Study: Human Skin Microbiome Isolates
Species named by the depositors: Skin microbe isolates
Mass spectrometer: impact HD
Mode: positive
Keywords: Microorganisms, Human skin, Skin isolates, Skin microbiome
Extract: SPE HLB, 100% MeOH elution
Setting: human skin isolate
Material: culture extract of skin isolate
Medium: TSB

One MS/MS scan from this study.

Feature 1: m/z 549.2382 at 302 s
229.1373: 800
419.1717: 2246
437.1814: 1250 C21H23N7O4+•
457.1865: 2829
458.1923: 944
475.1995: 9999
476.2035: 2756
477.1977: 931 C23H25N8O4+ (loss of C4H5F)
493.2111: 1515
547.3593: 1378
-> Best formula C27H29FN8O4 as [M+H]+; not identified further.
